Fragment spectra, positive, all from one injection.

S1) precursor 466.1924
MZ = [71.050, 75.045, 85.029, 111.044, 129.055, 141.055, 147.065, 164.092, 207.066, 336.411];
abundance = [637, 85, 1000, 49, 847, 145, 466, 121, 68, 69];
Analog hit: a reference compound | COC(=O)c1ccccc1OC1OC(CO)C(O)C(O)C1OC1OC(C)C(O)C(O)C1O | [M+NH4]+ | delta -12.0000 | -C. Likely C19H28O12, observed as [M+NH4]+. The formula is firmer than the structure. Eluted at 147 s.
Assigned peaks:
  71.050 = C4H7O+
  75.045 = C3H7O2+
  85.029 = C4H5O2+
  111.044 = C6H7O2+
  129.055 = C6H9O3+
  141.055 = C7H9O3+
  147.065 = C6H11O4+
  164.092 = C6H14NO4+

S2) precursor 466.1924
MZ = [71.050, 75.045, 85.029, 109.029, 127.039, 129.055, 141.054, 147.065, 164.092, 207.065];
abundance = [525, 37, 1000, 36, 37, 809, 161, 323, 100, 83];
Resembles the [M+NH4]+ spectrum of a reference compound (COC(=O)c1ccccc1OC1OC(CO)C(O)C(O)C1OC1OC(C)C(O)C(O)C1O, m/z 478.1919); the precursor differs by -C. That gives C19H28O12 ([M+NH4]+). The scaffold is a hypothesis. Eluted at 148 s.
Assigned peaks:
  71.050 = C4H7O+
  75.045 = C3H7O2+
  85.029 = C4H5O2+
  109.029 = C6H5O2+
  127.039 = C6H7O3+
  129.055 = C6H9O3+
  141.054 = C7H9O3+
  147.065 = C6H11O4+
  164.092 = C6H14NO4+

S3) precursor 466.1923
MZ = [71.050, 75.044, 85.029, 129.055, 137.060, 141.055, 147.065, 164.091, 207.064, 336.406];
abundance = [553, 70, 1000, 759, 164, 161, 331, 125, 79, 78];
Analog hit: Hexopyranoside, 3,4-dimethoxyphenyl 6-O-(6-deoxy-alpha-L-mannopyranosyl)- | COc1ccc(OC2OC(COC3OC(C)C(O)C(O)C3O)C(O)C(O)C2O)cc1OC | [M+NH4]+ | delta -14.0157 | -CH2. That gives C19H28O12 ([M+NH4]+). The link is tentative. Eluted at 149 s.
Assigned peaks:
  71.050 = C4H7O+
  75.044 = C3H7O2+
  85.029 = C4H5O2+
  129.055 = C6H9O3+
  137.060 = C8H9O2+
  141.055 = C7H9O3+
  147.065 = C6H11O4+
  164.091 = C6H14NO4+
  207.064 = C11H11O4+

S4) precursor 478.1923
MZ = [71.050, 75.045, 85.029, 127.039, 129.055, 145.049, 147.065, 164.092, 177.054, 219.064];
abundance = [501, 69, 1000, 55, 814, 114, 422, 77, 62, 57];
[M+NH4]+ of C20H28O12; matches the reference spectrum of OC1C(O)C(C)OC(OC2C(Oc3ccccc3C(=O)OC)OC(CO)C(O)C2O)C1O. A positional isomer or stereoisomer could give the same spectrum. (Organic oxygen compounds / Organooxygen compounds). Eluted at 183 s.
Assigned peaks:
  71.050 = C4H7O+
  75.045 = C3H7O2+
  85.029 = C4H5O2+
  127.039 = C6H7O3+
  129.055 = C6H9O3+
  145.049 = C6H9O4+
  147.065 = C6H11O4+
  164.092 = C6H14NO4+

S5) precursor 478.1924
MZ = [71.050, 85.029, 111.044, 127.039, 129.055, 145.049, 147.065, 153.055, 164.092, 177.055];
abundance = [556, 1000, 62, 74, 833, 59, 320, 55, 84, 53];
Level 2: C20H28O12 | [M+NH4]+ | O(C)C(=O)c1ccccc1OC1OC(CO)C(O)C(O)C1OC1OC(C)C(O)C(O)C1O Regioisomers cannot be ruled out by MS2. Eluted at 184 s.
Assigned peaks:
  71.050 = C4H7O+
  85.029 = C4H5O2+
  111.044 = C6H7O2+
  127.039 = C6H7O3+
  129.055 = C6H9O3+
  145.049 = C6H9O4+
  147.065 = C6H11O4+
  153.055 = C8H9O3+
  164.092 = C6H14NO4+

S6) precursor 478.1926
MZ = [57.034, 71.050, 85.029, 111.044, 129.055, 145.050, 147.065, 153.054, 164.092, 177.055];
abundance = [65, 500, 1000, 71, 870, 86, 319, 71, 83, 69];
Level 2: C20H28O12 | [M+NH4]+ | COC(=O)c1ccccc1OC1OC(CO)C(O)C(O)C1OC1OC(C)C(O)C(O)C1O A positional isomer or stereoisomer could give the same spectrum. Eluted at 186 s.
Assigned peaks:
  57.034 = C3H5O+
  71.050 = C4H7O+
  85.029 = C4H5O2+
  111.044 = C6H7O2+
  129.055 = C6H9O3+
  145.050 = C6H9O4+
  147.065 = C6H11O4+
  153.054 = C8H9O3+
  164.092 = C6H14NO4+

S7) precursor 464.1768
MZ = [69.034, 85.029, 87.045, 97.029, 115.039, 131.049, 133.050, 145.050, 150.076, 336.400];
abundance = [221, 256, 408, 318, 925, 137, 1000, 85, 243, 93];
The ion is C19H30NO12+. Eluted at 186 s.
Assigned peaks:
  69.034 = C4H5O+
  85.029 = C4H5O2+
  87.045 = C4H7O2+
  97.029 = C5H5O2+
  115.039 = C5H7O3+
  131.049 = C9H7O+
  133.050 = C5H9O4+
  145.050 = C6H9O4+
  150.076 = C5H12NO4+

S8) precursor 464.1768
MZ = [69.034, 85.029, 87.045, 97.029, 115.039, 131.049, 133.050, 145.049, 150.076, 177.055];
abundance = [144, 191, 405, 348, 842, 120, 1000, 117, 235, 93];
The ion is C19H30NO12+. Likely class: Organooxygen compounds. Eluted at 187 s.
Assigned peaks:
  69.034 = C4H5O+
  85.029 = C4H5O2+
  87.045 = C4H7O2+
  97.029 = C5H5O2+
  115.039 = C5H7O3+
  131.049 = C9H7O+
  133.050 = C5H9O4+
  145.049 = C6H9O4+
  150.076 = C5H12NO4+
  177.055 = C10H9O3+

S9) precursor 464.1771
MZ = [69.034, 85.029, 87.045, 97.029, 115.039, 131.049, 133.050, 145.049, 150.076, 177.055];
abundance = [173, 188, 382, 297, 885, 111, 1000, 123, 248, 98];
The ion is C19H30NO12+. Eluted at 188 s.
Assigned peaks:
  69.034 = C4H5O+
  85.029 = C4H5O2+
  87.045 = C4H7O2+
  97.029 = C5H5O2+
  115.039 = C5H7O3+
  131.049 = C9H7O+
  133.050 = C5H9O4+
  145.049 = C6H9O4+
  150.076 = C5H12NO4+
  177.055 = C10H9O3+

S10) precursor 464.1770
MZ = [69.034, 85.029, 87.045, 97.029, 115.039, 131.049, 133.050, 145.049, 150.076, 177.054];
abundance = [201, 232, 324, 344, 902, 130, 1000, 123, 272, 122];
The ion is C19H30NO12+. Likely class: Organooxygen compounds. Eluted at 189 s.
Assigned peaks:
  69.034 = C4H5O+
  85.029 = C4H5O2+
  87.045 = C4H7O2+
  97.029 = C5H5O2+
  115.039 = C5H7O3+
  131.049 = C9H7O+
  133.050 = C5H9O4+
  145.049 = C6H9O4+
  150.076 = C5H12NO4+
  177.054 = C10H9O3+

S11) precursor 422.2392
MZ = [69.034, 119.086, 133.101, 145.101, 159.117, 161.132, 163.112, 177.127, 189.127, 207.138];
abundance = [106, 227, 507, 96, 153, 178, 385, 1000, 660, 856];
The ion is C19H36NO9+. Eluted at 192 s.
Assigned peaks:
  69.034 = C4H5O+
  119.086 = C9H11+
  133.101 = C10H13+
  145.101 = C11H13+
  159.117 = C12H15+
  161.132 = C12H17+
  163.112 = C11H15O+
  177.127 = C12H17O+
  189.127 = C13H17O+
  207.138 = C13H19O2+

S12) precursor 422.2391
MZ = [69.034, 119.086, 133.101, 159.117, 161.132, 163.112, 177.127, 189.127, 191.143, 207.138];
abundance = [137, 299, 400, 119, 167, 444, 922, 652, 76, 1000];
The ion is C19H36NO9+. Eluted at 193 s.
Assigned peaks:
  69.034 = C4H5O+
  119.086 = C9H11+
  133.101 = C10H13+
  159.117 = C12H15+
  161.132 = C12H17+
  163.112 = C11H15O+
  177.127 = C12H17O+
  189.127 = C13H17O+
  191.143 = C13H19O+
  207.138 = C13H19O2+

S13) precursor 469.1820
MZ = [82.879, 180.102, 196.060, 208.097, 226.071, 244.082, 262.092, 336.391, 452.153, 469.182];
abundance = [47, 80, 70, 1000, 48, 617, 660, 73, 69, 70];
Tentative composition C21H29N2O10+. This ion alone may not settle the call. Eluted at 197 s.
Assigned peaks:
  180.102 = C10H14NO2+
  196.060 = C9H10NO4+
  208.097 = C11H14NO3+
  226.071 = C10H12NO5+
  244.082 = C10H14NO6+
  262.092 = C10H16NO7+
  469.182 = precursor

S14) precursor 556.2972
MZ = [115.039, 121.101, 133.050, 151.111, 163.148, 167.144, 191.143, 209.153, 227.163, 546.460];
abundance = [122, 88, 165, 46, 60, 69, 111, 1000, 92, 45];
Tentative composition C24H46NO13+. Eluted at 204 s.
Assigned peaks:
  115.039 = C5H7O3+
  121.101 = C9H13+
  133.050 = C5H9O4+
  151.111 = C10H15O+
  163.148 = C12H19+
  167.144 = C11H19O+
  191.143 = C13H19O+
  209.153 = C13H21O2+
  227.163 = C13H23O3+

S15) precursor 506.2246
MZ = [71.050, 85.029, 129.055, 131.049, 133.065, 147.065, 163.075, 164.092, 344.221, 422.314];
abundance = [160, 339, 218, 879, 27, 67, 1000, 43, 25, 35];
C22H36NO12+; most likely C22H32O12 as [M+NH4]+. No structure assigned. Eluted at 206 s.
Assigned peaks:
  71.050 = C4H7O+
  85.029 = C4H5O2+
  129.055 = C6H9O3+
  131.049 = C9H7O+
  147.065 = C6H11O4+
  163.075 = C10H11O2+
  164.092 = C6H14NO4+
Possible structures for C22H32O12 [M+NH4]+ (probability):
  COc1cc(C=CCO)ccc1OC1OC(COC2OC(C)C(O)C(O)C2O)C(O)C(O)C1O 0.19
  other 0.81

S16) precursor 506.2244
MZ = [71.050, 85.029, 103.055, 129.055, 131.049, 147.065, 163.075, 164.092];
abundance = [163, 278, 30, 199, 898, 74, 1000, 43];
C22H36NO12+; most likely C22H32O12 as [M+NH4]+. No structure assigned. Eluted at 207 s.
Assigned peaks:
  71.050 = C4H7O+
  85.029 = C4H5O2+
  129.055 = C6H9O3+
  131.049 = C9H7O+
  147.065 = C6H11O4+
  163.075 = C10H11O2+
  164.092 = C6H14NO4+
Possible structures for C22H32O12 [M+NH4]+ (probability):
  COc1cc(C=CCO)ccc1OC1OC(COC2OC(C)C(O)C(O)C2O)C(O)C(O)C1O 0.19
  other 0.81

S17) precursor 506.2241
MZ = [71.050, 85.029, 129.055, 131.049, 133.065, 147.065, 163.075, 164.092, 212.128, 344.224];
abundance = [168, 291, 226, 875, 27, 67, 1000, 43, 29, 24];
C22H36NO12+; most likely C22H32O12 as [M+NH4]+. No structure assigned. Eluted at 208 s.
Assigned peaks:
  71.050 = C4H7O+
  85.029 = C4H5O2+
  129.055 = C6H9O3+
  131.049 = C9H7O+
  147.065 = C6H11O4+
  163.075 = C10H11O2+
  164.092 = C6H14NO4+
Possible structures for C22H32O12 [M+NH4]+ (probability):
  COc1cc(C=CCO)ccc1OC1OC(COC2OC(C)C(O)C(O)C2O)C(O)C(O)C1O 0.19
  other 0.81

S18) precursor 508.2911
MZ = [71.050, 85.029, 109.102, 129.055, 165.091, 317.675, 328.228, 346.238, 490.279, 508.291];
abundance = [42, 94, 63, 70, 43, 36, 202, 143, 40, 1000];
The ion is C27H42NO8+. Eluted at 212 s.
Assigned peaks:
  71.050 = C4H7O+
  85.029 = C4H5O2+
  109.102 = C8H13+
  129.055 = C6H9O3+
  165.091 = C10H13O2+
  328.228 = C21H30NO2+
  346.238 = C21H32NO3+
  490.279 = C27H40NO7+ loss of H2O
  508.291 = precursor

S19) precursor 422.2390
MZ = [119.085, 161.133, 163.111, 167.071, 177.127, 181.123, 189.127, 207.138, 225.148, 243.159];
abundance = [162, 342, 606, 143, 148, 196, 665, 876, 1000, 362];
The ion is C19H36NO9+. Eluted at 218 s.
Assigned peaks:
  119.085 = C9H11+
  161.133 = C12H17+
  163.111 = C11H15O+
  167.071 = C9H11O3+
  177.127 = C12H17O+
  181.123 = C11H17O2+
  189.127 = C13H17O+
  207.138 = C13H19O2+
  225.148 = C13H21O3+
  243.159 = C13H23O4+

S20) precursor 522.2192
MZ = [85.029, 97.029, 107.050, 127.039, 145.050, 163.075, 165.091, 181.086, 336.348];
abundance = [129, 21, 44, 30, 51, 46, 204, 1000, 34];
C22H36NO13+; most likely C22H32O13 as [M+NH4]+. No structure assigned. Eluted at 219 s.
Assigned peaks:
  85.029 = C4H5O2+
  107.050 = C7H7O+
  145.050 = C6H9O4+
  163.075 = C10H11O2+
  165.091 = C10H13O2+
  181.086 = C10H13O3+

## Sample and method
Species: Cereus peruvianus
Instrument: Orbitrap Fusion
Study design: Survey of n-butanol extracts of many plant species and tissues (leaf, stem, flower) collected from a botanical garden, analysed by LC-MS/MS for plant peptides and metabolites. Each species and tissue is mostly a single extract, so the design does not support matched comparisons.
Material: leaf
Setting: botanical garden, adult live plants
Study: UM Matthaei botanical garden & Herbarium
